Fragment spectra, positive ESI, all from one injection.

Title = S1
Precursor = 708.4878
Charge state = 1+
708.4896; 100 precursor
277.2219; 18
133.0857; 16 C6H13O3+
691.4600; 12 C36H67O12+ (NH3 lost)
233.1869; 9
89.0586; 8 C4H9O2+
121.0647; 8 C8H9O+
147.0800; 7
177.1127; 6
278.2163; 5
234.1917; 5
165.0901; 4
641.3502; 3
692.4646; 3
209.1164; 3 C12H17O3+
131.0714; 3
297.1611; 3 C23H21+
231.1932; 2 C13H27O3+
253.2156; 2 C16H29O2+
117.1049; 2
148.0914; 2
322.2510; 2 C23H32N+
464.2697; 2
93.0718; 2
193.1183; 2
693.4667; 2
220.9394; 2
211.1310; 2 C12H19O3+
-> The ion is C36H70NO12+. It comes off at 618 s.

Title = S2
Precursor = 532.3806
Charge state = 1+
532.3835; 100 precursor
515.3609; 72 C28H51O8+ (NH3 lost)
233.1928; 31
147.0812; 28
516.3549; 24 C27H50NO8+ (CH4 lost)
89.0578; 24
133.0838; 21
403.2392; 19
259.2067; 17 C18H27O+
277.2176; 16 C18H29O2+
404.2348; 16
165.0939; 13
177.1085; 13
278.2130; 12 C17H28NO2+
209.1166; 11 C12H17O3+
508.8455; 10
149.0958; 9 C10H13O+
121.0612; 8
497.3334; 8
191.1078; 7 C12H15O2+
123.0759; 7
323.7256; 7
122.0680; 6
237.1051; 6
466.3153; 6 C26H44NO6+ (C2H10O2 lost)
262.9760; 6
440.2235; 6
504.9586; 6
-> The ion is C28H54NO8+. It comes off at 450 s.

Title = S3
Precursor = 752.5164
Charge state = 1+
752.5156; 100
89.0585; 25 C4H9O2+
233.1908; 22
277.2163; 21 C18H29O2+
133.0850; 18 C6H13O3+
709.3810; 14
735.4921; 12 C38H71O13+ (NH3 lost)
177.1152; 7
121.0636; 7 C8H9O+
147.0817; 7
711.3793; 6
736.4997; 6
234.1941; 5
87.0416; 5
165.0911; 4
710.3810; 4
259.2086; 4
131.0678; 3
149.0944; 3 C10H13O+
582.3843; 3 C28H56NO11+ (C10H18O2 lost)
209.1186; 2
750.5082; 2
117.0895; 2 C6H13O2+
507.2915; 2
623.3703; 2
581.3594; 2
309.1891; 2 C14H29O7+
693.3487; 2
-> The ion is C38H74NO13+. It comes off at 820 s.

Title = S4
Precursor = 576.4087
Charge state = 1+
576.4102; 100 precursor
559.3826; 31 C30H55O9+ (NH3 lost)
233.1886; 13
133.0850; 13 C6H13O3+
277.2152; 11 C18H29O2+
89.0587; 10 C4H9O2+
560.3817; 8 C29H54NO9+ (CH4 lost)
121.0634; 7 C8H9O+
177.1117; 6
447.2612; 4 C22H39O9+ (C8H19N lost)
165.0926; 3
147.0790; 3
234.1926; 3
221.1378; 2 C10H21O5+
321.2420; 2
278.2210; 2
209.1151; 2 C12H17O3+
561.3956; 1
149.0951; 1
122.0674; 1
134.0877; 1
87.0430; 1
515.3584; 1
259.2082; 1
343.2039; 1
90.0630; 1
222.1388; 1
113.1304; 1
-> The ion is C30H58NO9+. Likely class: Benzene and substituted derivatives. It comes off at 453 s.

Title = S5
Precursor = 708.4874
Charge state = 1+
708.4888; 100 precursor
89.0587; 24 C4H9O2+
277.2150; 23 C18H29O2+
233.1884; 22
133.0843; 18 C6H13O3+
691.4607; 11 C36H67O12+ (NH3 lost)
121.0628; 8 C8H9O+
692.4625; 7
147.0797; 7
177.1117; 5
209.1161; 4 C12H17O3+
87.0443; 4 C4H7O2+
213.1111; 4 C11H17O4+
234.1925; 4
278.2200; 3
123.0789; 3 C8H11O+
150.0676; 3
231.1706; 3
175.0901; 3
321.2398; 2 C20H33O3+
219.1353; 2 C14H19O2+
287.1479; 2 C14H23O6+
375.1984; 2 C18H31O8+
87.0290; 2
131.0692; 2 C6H11O3+
243.1184; 2
259.2062; 2 C18H27O+
134.0901; 2
-> Ion C36H70NO12+, likely [M+NH4]+ of C36H66O12; structure open. It comes off at 650 s.
Candidates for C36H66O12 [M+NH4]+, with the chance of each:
- Octoxynol-11, CC(C)(C)CC(C)(C)c1ccc(OCCOCCOCCOCCOCCOCCOCCOCCOCCOCCOCCO)cc1 (0.51)
- CCCCCCCCc1ccc(OCCOCCOCCOCCOCCOCCOCCOCCOCCOCCOCCO)cc1 (0.11)
- none of these (0.38)

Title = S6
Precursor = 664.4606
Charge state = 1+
664.4609; 100 precursor
647.4330; 16 C34H63O11+ (NH3 lost)
133.0849; 8 C6H13O3+
277.2157; 7 C18H29O2+
89.0578; 7 C4H9O2+
233.1881; 4
648.4401; 4
165.0915; 2
278.2188; 2
177.1135; 2
121.0649; 2 C8H9O+
321.2408; 2 C20H33O3+
87.0427; 1 C4H7O2+
535.3042; 1 C26H47O11+ (C8H19N lost)
265.1618; 1 C12H25O6+
147.0786; 1
209.1161; 1 C12H17O3+
234.1944; 1
175.0949; 1 C8H15O4+
259.2010; 1
178.1155; 1
149.0954; 1
287.1511; 1
662.4478; 1
150.0685; 1
90.0638; 1
649.4438; 1
-> Ion C34H66NO11+, likely [M+NH4]+ of C34H62O11; structure open. Likely class: Benzene and substituted derivatives. It comes off at 749 s.
Candidates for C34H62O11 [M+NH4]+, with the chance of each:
- Oxtoxynol-10, CC(C)(C)CC(C)(C)c1ccc(OCCOCCOCCOCCOCCOCCOCCOCCOCCOCCO)cc1 (0.59)
- CCCCCCCCc1ccc(OCCOCCOCCOCCOCCOCCOCCOCCOCCOCCO)cc1 (0.06)
- CCCCCC(C)(C)c1ccc(OCCOCCOCCOCCOCCOCCOCCOCCOCCOCCO)cc1 (0.04)
- CC(C)(C)c1ccc(OCCOCCOCCOCCOCCOCCOCCOCCOCCOCCO)c(C(C)(C)C)c1 (0.03)
- none of these (0.28)

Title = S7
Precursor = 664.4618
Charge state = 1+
664.4621; 100 precursor
647.4361; 19 C34H63O11+ (NH3 lost)
89.0589; 16 C4H9O2+
277.2162; 15 C18H29O2+
233.1878; 14
133.0863; 9 C6H13O3+
121.0644; 7 C8H9O+
147.0814; 6
177.1149; 5
648.4399; 4
165.0914; 3
149.0989; 2
163.1121; 2 C11H15O+
209.1173; 2 C12H17O3+
155.0686; 2 C8H11O3+
260.2126; 2
92.0620; 2
247.2178; 2
581.3668; 2
135.0793; 2 C9H11O+
150.0671; 2
288.1600; 2 C17H22NO3+
321.2497; 2
649.4340; 2
218.0712; 1
193.1261; 1
422.0986; 1
495.2545; 1
-> The ion is C34H66NO11+. Likely class: Benzene and substituted derivatives. It comes off at 617 s.

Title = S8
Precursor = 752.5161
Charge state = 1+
752.5179; 100
277.2150; 18 C18H29O2+
233.1880; 16
89.0606; 12 C4H9O2+
735.4843; 10 C38H71O13+ (NH3 lost)
133.0857; 8 C6H13O3+
177.1119; 8
736.4896; 7
147.0792; 5
165.0911; 4
581.3631; 3
149.0965; 2 C10H13O+
750.5154; 2
87.0457; 2
121.0691; 2
131.0709; 2 C6H11O3+
419.2293; 2 C20H35O9+
234.1920; 2
582.3417; 2 C27H52NO12+ (C11H22O lost)
134.0892; 2
391.2013; 2 C29H27O+
209.1162; 1 C12H17O3+
507.2945; 1
435.2231; 1 C20H35O10+
623.3176; 1
171.0564; 1
161.0924; 1
199.0993; 1
-> Ion C38H74NO13+, likely [M+NH4]+ of C38H70O13; structure open. It comes off at 786 s.

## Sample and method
Mass spectrometer: maXis 4G
Sample: run type: blank
Study: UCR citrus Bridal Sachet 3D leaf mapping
